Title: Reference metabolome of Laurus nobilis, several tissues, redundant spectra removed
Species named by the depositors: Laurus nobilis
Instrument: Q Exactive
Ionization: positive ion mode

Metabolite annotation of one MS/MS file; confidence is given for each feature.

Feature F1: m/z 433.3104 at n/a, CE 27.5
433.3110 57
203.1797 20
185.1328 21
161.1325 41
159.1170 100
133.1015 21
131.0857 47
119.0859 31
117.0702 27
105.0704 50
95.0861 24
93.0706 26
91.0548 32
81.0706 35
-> Composition C30H41O2+; not identified further.
Peaks: m/z 81.0706 C6H9+ | m/z 91.0548 C7H7+ | m/z 93.0706 C7H9+ | m/z 95.0861 C7H11+ | m/z 105.0704 C8H9+ | m/z 117.0702 C9H9+ | m/z 119.0859 C9H11+ | m/z 131.0857 C10H11+ | m/z 133.1015 C10H13+ | m/z 159.1170 C12H15+ | m/z 161.1325 C12H17+ | m/z 185.1328 C14H17+ | m/z 203.1797 C15H23+ | m/z 433.3110 precursor

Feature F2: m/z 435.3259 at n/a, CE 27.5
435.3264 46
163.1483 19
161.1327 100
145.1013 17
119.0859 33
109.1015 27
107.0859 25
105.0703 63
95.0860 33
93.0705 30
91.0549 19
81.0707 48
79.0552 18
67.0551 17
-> Composition C30H43O2+; not identified further. Likely class: Prenol lipids.
Peaks: m/z 67.0551 C5H7+ | m/z 79.0552 C6H7+ | m/z 81.0707 C6H9+ | m/z 91.0549 C7H7+ | m/z 93.0705 C7H9+ | m/z 95.0860 C7H11+ | m/z 105.0703 C8H9+ | m/z 107.0859 C8H11+ | m/z 109.1015 C8H13+ | m/z 119.0859 C9H11+ | m/z 145.1013 C11H13+ | m/z 161.1327 C12H17+ | m/z 163.1483 C12H19+ | m/z 435.3264 precursor

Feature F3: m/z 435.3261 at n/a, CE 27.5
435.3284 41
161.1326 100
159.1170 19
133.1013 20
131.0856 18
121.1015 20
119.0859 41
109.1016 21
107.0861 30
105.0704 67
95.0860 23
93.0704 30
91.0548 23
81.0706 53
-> Composition C30H43O2+; not identified further. Likely class: Prenol lipids.
Peaks: m/z 81.0706 C6H9+ | m/z 91.0548 C7H7+ | m/z 93.0704 C7H9+ | m/z 95.0860 C7H11+ | m/z 105.0704 C8H9+ | m/z 107.0861 C8H11+ | m/z 109.1016 C8H13+ | m/z 119.0859 C9H11+ | m/z 121.1015 C9H13+ | m/z 131.0856 C10H11+ | m/z 133.1013 C10H13+ | m/z 159.1170 C12H15+ | m/z 161.1326 C12H17+ | m/z 435.3284 precursor

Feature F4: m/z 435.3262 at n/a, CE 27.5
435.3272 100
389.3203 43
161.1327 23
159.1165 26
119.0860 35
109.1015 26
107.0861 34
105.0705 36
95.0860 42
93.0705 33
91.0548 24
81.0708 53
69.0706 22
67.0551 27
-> Composition C30H43O2+; not identified further.
Peaks: m/z 67.0551 C5H7+ | m/z 69.0706 C5H9+ | m/z 81.0708 C6H9+ | m/z 91.0548 C7H7+ | m/z 93.0705 C7H9+ | m/z 95.0860 C7H11+ | m/z 105.0705 C8H9+ | m/z 107.0861 C8H11+ | m/z 109.1015 C8H13+ | m/z 119.0860 C9H11+ | m/z 159.1165 C12H15+ | m/z 161.1327 C12H17+ | m/z 389.3203 C29H41+ loss of CH2O2 | m/z 435.3272 precursor

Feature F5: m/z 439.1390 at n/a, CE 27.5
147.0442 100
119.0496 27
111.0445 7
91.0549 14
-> Composition C24H23O8+; not identified further. Likely class: Cinnamic acids and derivatives.
Peaks: m/z 91.0549 C7H7+ | m/z 111.0445 C6H7O2+ | m/z 119.0496 C8H7O+ | m/z 147.0442 C9H7O2+

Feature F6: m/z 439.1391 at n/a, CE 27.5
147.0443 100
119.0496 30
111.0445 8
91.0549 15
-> Composition C24H23O8+; not identified further.
Peaks: m/z 91.0549 C7H7+ | m/z 111.0445 C6H7O2+ | m/z 119.0496 C8H7O+ | m/z 147.0443 C9H7O2+

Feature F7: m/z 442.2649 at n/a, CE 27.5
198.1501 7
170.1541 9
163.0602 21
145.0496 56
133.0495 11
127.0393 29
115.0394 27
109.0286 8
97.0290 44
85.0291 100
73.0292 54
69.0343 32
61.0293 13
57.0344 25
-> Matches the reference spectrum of 2-octoxy-6-[[(2S,3R,4S,5R)-3,4,5-trihydroxyoxan-2-yl]oxymethyl]oxane-3,4,5-triol. Formula C19H36O10, ion [M+NH4]+, structure CCCCCCCCOC1OC(COC2OCC(O)C(O)C2O)C(O)C(O)C1O. Stereochemistry is not determined. Belongs to Lipids and lipid-like molecules > Fatty Acyls.
Peaks: m/z 57.0344 C3H5O+ | m/z 61.0293 C2H5O2+ | m/z 69.0343 C4H5O+ | m/z 73.0292 C3H5O2+ | m/z 85.0291 C4H5O2+ | m/z 97.0290 C5H5O2+ | m/z 109.0286 C6H5O2+ | m/z 115.0394 C5H7O3+ | m/z 127.0393 C6H7O3+ | m/z 133.0495 C5H9O4+ | m/z 145.0496 C6H9O4+ | m/z 163.0602 C6H11O5+

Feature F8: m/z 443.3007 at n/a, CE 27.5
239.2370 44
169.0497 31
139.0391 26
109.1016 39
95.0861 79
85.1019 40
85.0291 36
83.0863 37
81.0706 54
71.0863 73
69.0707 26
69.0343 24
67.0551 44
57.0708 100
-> Composition C24H43O7+; not identified further.
Peaks: m/z 57.0708 C4H9+ | m/z 67.0551 C5H7+ | m/z 69.0343 C4H5O+ | m/z 69.0707 C5H9+ | m/z 71.0863 C5H11+ | m/z 81.0706 C6H9+ | m/z 83.0863 C6H11+ | m/z 85.0291 C4H5O2+ | m/z 85.1019 C6H13+ | m/z 95.0861 C7H11+ | m/z 109.1016 C8H13+ | m/z 139.0391 C7H7O3+ | m/z 169.0497 C8H9O4+ | m/z 239.2370 C16H31O+

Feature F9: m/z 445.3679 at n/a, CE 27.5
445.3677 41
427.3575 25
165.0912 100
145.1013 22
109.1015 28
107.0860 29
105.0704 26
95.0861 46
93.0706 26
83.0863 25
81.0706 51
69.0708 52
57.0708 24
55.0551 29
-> Composition C29H49O3+; not identified further.
Peaks: m/z 55.0551 C4H7+ | m/z 57.0708 C4H9+ | m/z 69.0708 C5H9+ | m/z 81.0706 C6H9+ | m/z 83.0863 C6H11+ | m/z 93.0706 C7H9+ | m/z 95.0861 C7H11+ | m/z 105.0704 C8H9+ | m/z 107.0860 C8H11+ | m/z 109.1015 C8H13+ | m/z 145.1013 C11H13+ | m/z 165.0912 C10H13O2+ | m/z 427.3575 C29H47O2+ loss of H2O | m/z 445.3677 precursor

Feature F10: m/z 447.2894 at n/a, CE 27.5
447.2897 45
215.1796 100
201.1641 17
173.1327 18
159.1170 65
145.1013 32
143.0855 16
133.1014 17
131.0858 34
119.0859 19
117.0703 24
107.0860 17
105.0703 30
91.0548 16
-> Tentative composition C30H39O3+.
Peaks: m/z 91.0548 C7H7+ | m/z 105.0703 C8H9+ | m/z 107.0860 C8H11+ | m/z 117.0703 C9H9+ | m/z 119.0859 C9H11+ | m/z 131.0858 C10H11+ | m/z 133.1014 C10H13+ | m/z 143.0855 C11H11+ | m/z 145.1013 C11H13+ | m/z 159.1170 C12H15+ | m/z 173.1327 C13H17+ | m/z 201.1641 C15H21+ | m/z 215.1796 C16H23+ | m/z 447.2897 precursor

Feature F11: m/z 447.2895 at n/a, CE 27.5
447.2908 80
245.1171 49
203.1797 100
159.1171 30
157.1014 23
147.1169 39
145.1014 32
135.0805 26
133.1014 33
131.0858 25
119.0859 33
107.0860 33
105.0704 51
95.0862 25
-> Tentative composition C30H39O3+.
Peaks: m/z 95.0862 C7H11+ | m/z 105.0704 C8H9+ | m/z 107.0860 C8H11+ | m/z 119.0859 C9H11+ | m/z 131.0858 C10H11+ | m/z 133.1014 C10H13+ | m/z 135.0805 C9H11O+ | m/z 145.1014 C11H13+ | m/z 147.1169 C11H15+ | m/z 157.1014 C12H13+ | m/z 159.1171 C12H15+ | m/z 203.1797 C15H23+ | m/z 245.1171 C15H17O3+ | m/z 447.2908 precursor

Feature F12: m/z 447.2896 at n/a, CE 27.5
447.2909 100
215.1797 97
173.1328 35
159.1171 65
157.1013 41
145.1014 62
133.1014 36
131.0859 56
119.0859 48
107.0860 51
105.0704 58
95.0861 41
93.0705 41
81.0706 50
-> Tentative composition C30H39O3+.
Peaks: m/z 81.0706 C6H9+ | m/z 93.0705 C7H9+ | m/z 95.0861 C7H11+ | m/z 105.0704 C8H9+ | m/z 107.0860 C8H11+ | m/z 119.0859 C9H11+ | m/z 131.0859 C10H11+ | m/z 133.1014 C10H13+ | m/z 145.1014 C11H13+ | m/z 157.1013 C12H13+ | m/z 159.1171 C12H15+ | m/z 173.1328 C13H17+ | m/z 215.1797 C16H23+ | m/z 447.2909 precursor

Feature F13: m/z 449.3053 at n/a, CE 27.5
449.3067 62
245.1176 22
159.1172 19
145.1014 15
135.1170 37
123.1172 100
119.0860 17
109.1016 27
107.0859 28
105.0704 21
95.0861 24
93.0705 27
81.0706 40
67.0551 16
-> Composition C30H41O3+; not identified further.
Peaks: m/z 67.0551 C5H7+ | m/z 81.0706 C6H9+ | m/z 93.0705 C7H9+ | m/z 95.0861 C7H11+ | m/z 105.0704 C8H9+ | m/z 107.0859 C8H11+ | m/z 109.1016 C8H13+ | m/z 119.0860 C9H11+ | m/z 123.1172 C9H15+ | m/z 135.1170 C10H15+ | m/z 145.1014 C11H13+ | m/z 159.1172 C12H15+ | m/z 245.1176 C15H17O3+ | m/z 449.3067 precursor

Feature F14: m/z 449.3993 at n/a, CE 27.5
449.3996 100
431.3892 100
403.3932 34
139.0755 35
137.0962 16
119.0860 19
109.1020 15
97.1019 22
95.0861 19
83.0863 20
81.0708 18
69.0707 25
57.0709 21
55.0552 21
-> Composition C29H53O3+; not identified further.
Peaks: m/z 55.0552 C4H7+ | m/z 57.0709 C4H9+ | m/z 69.0707 C5H9+ | m/z 81.0708 C6H9+ | m/z 83.0863 C6H11+ | m/z 95.0861 C7H11+ | m/z 97.1019 C7H13+ | m/z 109.1020 C8H13+ | m/z 119.0860 C9H11+ | m/z 137.0962 C9H13O+ | m/z 139.0755 C8H11O2+ | m/z 431.3892 C29H51O2+ loss of H2O | m/z 449.3996 precursor

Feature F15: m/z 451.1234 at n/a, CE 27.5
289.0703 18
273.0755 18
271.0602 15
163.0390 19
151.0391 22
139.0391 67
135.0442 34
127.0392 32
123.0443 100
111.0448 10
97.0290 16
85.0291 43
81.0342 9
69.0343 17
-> Ion C21H23O11+, likely [M+H]+ of C21H22O11; structure open.
Peaks: m/z 69.0343 C4H5O+ | m/z 81.0342 C5H5O+ | m/z 85.0291 C4H5O2+ | m/z 97.0290 C5H5O2+ | m/z 111.0448 C6H7O2+ | m/z 123.0443 C7H7O2+ | m/z 127.0392 C6H7O3+ | m/z 135.0442 C8H7O2+ | m/z 139.0391 C7H7O3+ | m/z 151.0391 C8H7O3+ | m/z 163.0390 C9H7O3+ | m/z 271.0602 C15H11O5+ loss of C6H12O6 | m/z 273.0755 C15H13O5+ loss of C6H10O6

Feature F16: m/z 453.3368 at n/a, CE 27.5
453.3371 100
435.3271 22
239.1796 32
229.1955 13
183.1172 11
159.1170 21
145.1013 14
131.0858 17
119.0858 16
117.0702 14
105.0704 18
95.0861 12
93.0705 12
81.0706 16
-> Composition C30H45O3+; not identified further.
Peaks: m/z 81.0706 C6H9+ | m/z 93.0705 C7H9+ | m/z 95.0861 C7H11+ | m/z 105.0704 C8H9+ | m/z 117.0702 C9H9+ | m/z 119.0858 C9H11+ | m/z 131.0858 C10H11+ | m/z 145.1013 C11H13+ | m/z 159.1170 C12H15+ | m/z 183.1172 C14H15+ | m/z 229.1955 C17H25+ | m/z 239.1796 C18H23+ | m/z 435.3271 C30H43O2+ loss of H2O | m/z 453.3371 precursor

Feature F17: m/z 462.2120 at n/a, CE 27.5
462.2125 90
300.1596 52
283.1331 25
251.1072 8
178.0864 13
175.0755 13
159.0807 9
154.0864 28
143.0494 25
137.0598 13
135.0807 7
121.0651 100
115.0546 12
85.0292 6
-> Ion C24H32NO8+, likely [M+H]+ of C24H31NO8; structure open. Likely class: Isoquinolines and derivatives.
Peaks: m/z 85.0292 C4H5O2+ | m/z 115.0546 C9H7+ | m/z 121.0651 C8H9O+ | m/z 135.0807 C9H11O+ | m/z 137.0598 C8H9O2+ | m/z 143.0494 C10H7O+ | m/z 154.0864 C8H12NO2+ | m/z 159.0807 C11H11O+ | m/z 175.0755 C11H11O2+ | m/z 178.0864 C10H12NO2+ | m/z 251.1072 C17H15O2+ | m/z 283.1331 C18H19O3+ loss of C6H13NO5 | m/z 300.1596 C18H22NO3+ loss of C6H10O5 | m/z 462.2125 precursor

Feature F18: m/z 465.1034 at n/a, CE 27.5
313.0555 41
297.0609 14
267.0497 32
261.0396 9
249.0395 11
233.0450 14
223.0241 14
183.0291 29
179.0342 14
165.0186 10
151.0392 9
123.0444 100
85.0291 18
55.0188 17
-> Composition C21H21O12+; not identified further. Likely class: Flavonoids.
Peaks: m/z 55.0188 C3H3O+ | m/z 85.0291 C4H5O2+ | m/z 123.0444 C7H7O2+ | m/z 151.0392 C8H7O3+ | m/z 165.0186 C8H5O4+ | m/z 179.0342 C9H7O4+ | m/z 183.0291 C8H7O5+ | m/z 223.0241 C10H7O6+ | m/z 233.0450 C12H9O5+ | m/z 249.0395 C12H9O6+ | m/z 261.0396 C13H9O6+ | m/z 267.0497 C12H11O7+ loss of C9H10O5 | m/z 297.0609 C13H13O8+ loss of C8H8O4 | m/z 313.0555 C13H13O9+ loss of C8H8O3

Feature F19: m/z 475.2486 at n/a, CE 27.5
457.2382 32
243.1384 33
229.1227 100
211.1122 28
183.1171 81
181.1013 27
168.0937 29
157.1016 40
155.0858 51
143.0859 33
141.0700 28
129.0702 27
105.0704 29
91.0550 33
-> Tentative composition C30H35O5+.
Peaks: m/z 91.0550 C7H7+ | m/z 105.0704 C8H9+ | m/z 129.0702 C10H9+ | m/z 141.0700 C11H9+ | m/z 143.0859 C11H11+ | m/z 155.0858 C12H11+ | m/z 157.1016 C12H13+ | m/z 168.0937 C13H12+• | m/z 181.1013 C14H13+ | m/z 183.1171 C14H15+ | m/z 211.1122 C15H15O+ | m/z 229.1227 C15H17O2+ | m/z 243.1384 C16H19O2+ | m/z 457.2382 C30H33O4+ loss of H2O

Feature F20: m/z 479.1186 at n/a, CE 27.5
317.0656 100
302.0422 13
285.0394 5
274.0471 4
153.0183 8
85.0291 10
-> C22H22O12, seen as [M+H]+. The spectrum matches Isorhamnetin-3-O-glucoside, COc1cc(-c2oc3cc(O)cc(O)c3c(=O)c2OC2OC(CO)C(O)C(O)C2O)ccc1O (MSI level 2). Regioisomers cannot be ruled out by MS2.
Peaks: m/z 85.0291 C4H5O2+ | m/z 153.0183 C7H5O4+ | m/z 285.0394 C15H9O6+ loss of C7H14O6 | m/z 302.0422 C15H10O7+• | m/z 317.0656 C16H13O7+ loss of C6H10O5

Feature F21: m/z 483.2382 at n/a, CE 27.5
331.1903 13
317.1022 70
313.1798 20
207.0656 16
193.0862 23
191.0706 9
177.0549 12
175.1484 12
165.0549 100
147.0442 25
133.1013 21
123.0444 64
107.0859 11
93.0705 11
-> Composition C28H35O7+; not identified further.
Peaks: m/z 93.0705 C7H9+ | m/z 107.0859 C8H11+ | m/z 123.0444 C7H7O2+ | m/z 133.1013 C10H13+ | m/z 147.0442 C9H7O2+ | m/z 165.0549 C9H9O3+ | m/z 175.1484 C13H19+ | m/z 177.0549 C10H9O3+ | m/z 191.0706 C11H11O3+ | m/z 193.0862 C11H13O3+ | m/z 207.0656 C11H11O4+ | m/z 313.1798 C20H25O3+ loss of C8H10O4 | m/z 317.1022 C17H17O6+ loss of C11H18O | m/z 331.1903 C20H27O4+ loss of C8H8O3

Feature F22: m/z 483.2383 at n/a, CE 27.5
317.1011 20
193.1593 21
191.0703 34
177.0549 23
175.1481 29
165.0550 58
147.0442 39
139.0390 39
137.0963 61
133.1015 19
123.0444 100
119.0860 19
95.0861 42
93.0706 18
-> Composition C28H35O7+; not identified further.
Peaks: m/z 93.0706 C7H9+ | m/z 95.0861 C7H11+ | m/z 119.0860 C9H11+ | m/z 123.0444 C7H7O2+ | m/z 133.1015 C10H13+ | m/z 137.0963 C9H13O+ | m/z 139.0390 C7H7O3+ | m/z 147.0442 C9H7O2+ | m/z 165.0550 C9H9O3+ | m/z 175.1481 C13H19+ | m/z 177.0549 C10H9O3+ | m/z 191.0703 C11H11O3+ | m/z 193.1593 C13H21O+

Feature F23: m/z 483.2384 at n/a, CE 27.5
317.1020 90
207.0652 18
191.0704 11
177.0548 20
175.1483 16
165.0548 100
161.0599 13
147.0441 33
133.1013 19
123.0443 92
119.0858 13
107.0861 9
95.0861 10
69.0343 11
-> Composition C28H35O7+; not identified further.
Peaks: m/z 69.0343 C4H5O+ | m/z 95.0861 C7H11+ | m/z 107.0861 C8H11+ | m/z 119.0858 C9H11+ | m/z 123.0443 C7H7O2+ | m/z 133.1013 C10H13+ | m/z 147.0441 C9H7O2+ | m/z 161.0599 C10H9O2+ | m/z 165.0548 C9H9O3+ | m/z 175.1483 C13H19+ | m/z 177.0548 C10H9O3+ | m/z 191.0704 C11H11O3+ | m/z 207.0652 C11H11O4+ | m/z 317.1020 C17H17O6+ loss of C11H18O

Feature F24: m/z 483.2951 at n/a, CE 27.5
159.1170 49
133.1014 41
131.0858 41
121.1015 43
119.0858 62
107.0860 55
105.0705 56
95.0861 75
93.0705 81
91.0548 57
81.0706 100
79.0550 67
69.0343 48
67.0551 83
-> Composition C26H43O8+; not identified further.
Peaks: m/z 67.0551 C5H7+ | m/z 69.0343 C4H5O+ | m/z 79.0550 C6H7+ | m/z 81.0706 C6H9+ | m/z 91.0548 C7H7+ | m/z 93.0705 C7H9+ | m/z 95.0861 C7H11+ | m/z 105.0705 C8H9+ | m/z 107.0860 C8H11+ | m/z 119.0858 C9H11+ | m/z 121.1015 C9H13+ | m/z 131.0858 C10H11+ | m/z 133.1014 C10H13+ | m/z 159.1170 C12H15+

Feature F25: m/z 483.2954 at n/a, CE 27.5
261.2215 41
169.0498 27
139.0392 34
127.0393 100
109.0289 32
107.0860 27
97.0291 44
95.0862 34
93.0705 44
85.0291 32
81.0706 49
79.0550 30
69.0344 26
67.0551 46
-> Composition C26H43O8+; not identified further.
Peaks: m/z 67.0551 C5H7+ | m/z 69.0344 C4H5O+ | m/z 79.0550 C6H7+ | m/z 81.0706 C6H9+ | m/z 85.0291 C4H5O2+ | m/z 93.0705 C7H9+ | m/z 95.0862 C7H11+ | m/z 97.0291 C5H5O2+ | m/z 107.0860 C8H11+ | m/z 109.0289 C6H5O2+ | m/z 127.0393 C6H7O3+ | m/z 139.0392 C7H7O3+ | m/z 169.0498 C8H9O4+ | m/z 261.2215 C18H29O+

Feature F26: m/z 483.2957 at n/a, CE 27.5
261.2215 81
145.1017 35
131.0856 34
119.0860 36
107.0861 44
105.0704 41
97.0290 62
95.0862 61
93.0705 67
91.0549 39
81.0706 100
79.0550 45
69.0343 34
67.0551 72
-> Composition C26H43O8+; not identified further.
Peaks: m/z 67.0551 C5H7+ | m/z 69.0343 C4H5O+ | m/z 79.0550 C6H7+ | m/z 81.0706 C6H9+ | m/z 91.0549 C7H7+ | m/z 93.0705 C7H9+ | m/z 95.0862 C7H11+ | m/z 97.0290 C5H5O2+ | m/z 105.0704 C8H9+ | m/z 107.0861 C8H11+ | m/z 119.0860 C9H11+ | m/z 131.0856 C10H11+ | m/z 145.1017 C11H13+ | m/z 261.2215 C18H29O+

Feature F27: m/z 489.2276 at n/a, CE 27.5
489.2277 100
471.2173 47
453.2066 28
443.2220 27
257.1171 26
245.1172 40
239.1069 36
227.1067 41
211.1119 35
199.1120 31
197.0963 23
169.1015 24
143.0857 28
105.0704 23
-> Composition C30H33O6+; not identified further.
Peaks: m/z 105.0704 C8H9+ | m/z 143.0857 C11H11+ | m/z 169.1015 C13H13+ | m/z 197.0963 C14H13O+ | m/z 199.1120 C14H15O+ | m/z 211.1119 C15H15O+ | m/z 227.1067 C15H15O2+ | m/z 239.1069 C16H15O2+ | m/z 245.1172 C15H17O3+ | m/z 257.1171 C16H17O3+ | m/z 443.2220 C29H31O4+ loss of CH2O2 | m/z 453.2066 C30H29O4+ loss of 2 H2O | m/z 471.2173 C30H31O5+ loss of H2O | m/z 489.2277 precursor

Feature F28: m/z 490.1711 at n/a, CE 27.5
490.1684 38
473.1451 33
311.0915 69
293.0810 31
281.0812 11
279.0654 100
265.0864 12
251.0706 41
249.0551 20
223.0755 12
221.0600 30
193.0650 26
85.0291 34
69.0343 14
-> Composition C24H28NO10+; not identified further.
Peaks: m/z 69.0343 C4H5O+ | m/z 85.0291 C4H5O2+ | m/z 193.0650 C14H9O+ | m/z 221.0600 C15H9O2+ | m/z 223.0755 C15H11O2+ | m/z 249.0551 C16H9O3+ | m/z 251.0706 C16H11O3+ | m/z 265.0864 C17H13O3+ | m/z 279.0654 C17H11O4+ | m/z 281.0812 C17H13O4+ | m/z 293.0810 C18H13O4+ loss of C6H15NO6 | m/z 311.0915 C18H15O5+ loss of C6H13NO5 | m/z 473.1451 C24H25O10+ loss of NH3 | m/z 490.1684 precursor

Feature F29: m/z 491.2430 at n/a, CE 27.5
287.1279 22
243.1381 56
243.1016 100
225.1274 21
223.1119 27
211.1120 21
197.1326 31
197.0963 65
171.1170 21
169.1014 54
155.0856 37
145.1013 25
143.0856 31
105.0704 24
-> Composition C30H35O6+; not identified further.
Peaks: m/z 105.0704 C8H9+ | m/z 143.0856 C11H11+ | m/z 145.1013 C11H13+ | m/z 155.0856 C12H11+ | m/z 169.1014 C13H13+ | m/z 171.1170 C13H15+ | m/z 197.0963 C14H13O+ | m/z 197.1326 C15H17+ | m/z 211.1120 C15H15O+ | m/z 223.1119 C16H15O+ | m/z 225.1274 C16H17O+ | m/z 243.1016 C15H15O3+ | m/z 243.1381 C16H19O2+ | m/z 287.1279 C17H19O4+

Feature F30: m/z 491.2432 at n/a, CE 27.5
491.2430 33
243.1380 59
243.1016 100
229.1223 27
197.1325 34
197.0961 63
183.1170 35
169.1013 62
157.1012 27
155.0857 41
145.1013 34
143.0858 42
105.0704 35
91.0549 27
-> Composition C30H35O6+; not identified further.
Peaks: m/z 91.0549 C7H7+ | m/z 105.0704 C8H9+ | m/z 143.0858 C11H11+ | m/z 145.1013 C11H13+ | m/z 155.0857 C12H11+ | m/z 157.1012 C12H13+ | m/z 169.1013 C13H13+ | m/z 183.1170 C14H15+ | m/z 197.0961 C14H13O+ | m/z 197.1325 C15H17+ | m/z 229.1223 C15H17O2+ | m/z 243.1016 C15H15O3+ | m/z 243.1380 C16H19O2+ | m/z 491.2430 precursor

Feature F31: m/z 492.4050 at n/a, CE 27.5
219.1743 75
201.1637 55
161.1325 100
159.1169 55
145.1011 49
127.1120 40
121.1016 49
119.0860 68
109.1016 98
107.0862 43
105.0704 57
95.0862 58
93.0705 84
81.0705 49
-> Ion C30H54NO4+, likely [M+NH4]+ of C30H50O4; structure open.
Peaks: m/z 81.0705 C6H9+ | m/z 93.0705 C7H9+ | m/z 95.0862 C7H11+ | m/z 105.0704 C8H9+ | m/z 107.0862 C8H11+ | m/z 109.1016 C8H13+ | m/z 119.0860 C9H11+ | m/z 121.1016 C9H13+ | m/z 127.1120 C8H15O+ | m/z 145.1011 C11H13+ | m/z 159.1169 C12H15+ | m/z 161.1325 C12H17+ | m/z 201.1637 C15H21+ | m/z 219.1743 C15H23O+

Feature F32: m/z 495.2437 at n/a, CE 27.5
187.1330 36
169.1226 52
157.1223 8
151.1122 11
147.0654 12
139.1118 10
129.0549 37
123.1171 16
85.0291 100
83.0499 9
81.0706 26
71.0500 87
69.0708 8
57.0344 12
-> Composition C22H39O12+; not identified further.
Peaks: m/z 57.0344 C3H5O+ | m/z 69.0708 C5H9+ | m/z 71.0500 C4H7O+ | m/z 81.0706 C6H9+ | m/z 83.0499 C5H7O+ | m/z 85.0291 C4H5O2+ | m/z 123.1171 C9H15+ | m/z 129.0549 C6H9O3+ | m/z 139.1118 C9H15O+ | m/z 147.0654 C6H11O4+ | m/z 151.1122 C10H15O+ | m/z 157.1223 C9H17O2+ | m/z 169.1226 C10H17O2+ | m/z 187.1330 C10H19O3+

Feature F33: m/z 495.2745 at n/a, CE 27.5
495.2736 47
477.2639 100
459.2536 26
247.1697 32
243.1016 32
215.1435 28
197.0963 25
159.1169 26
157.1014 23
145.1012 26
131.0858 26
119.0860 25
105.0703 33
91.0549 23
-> Composition C30H39O6+; not identified further.
Peaks: m/z 91.0549 C7H7+ | m/z 105.0703 C8H9+ | m/z 119.0860 C9H11+ | m/z 131.0858 C10H11+ | m/z 145.1012 C11H13+ | m/z 157.1014 C12H13+ | m/z 159.1169 C12H15+ | m/z 197.0963 C14H13O+ | m/z 215.1435 C15H19O+ | m/z 243.1016 C15H15O3+ | m/z 247.1697 C16H23O2+ | m/z 459.2536 C30H35O4+ loss of 2 H2O | m/z 477.2639 C30H37O5+ loss of H2O | m/z 495.2736 precursor
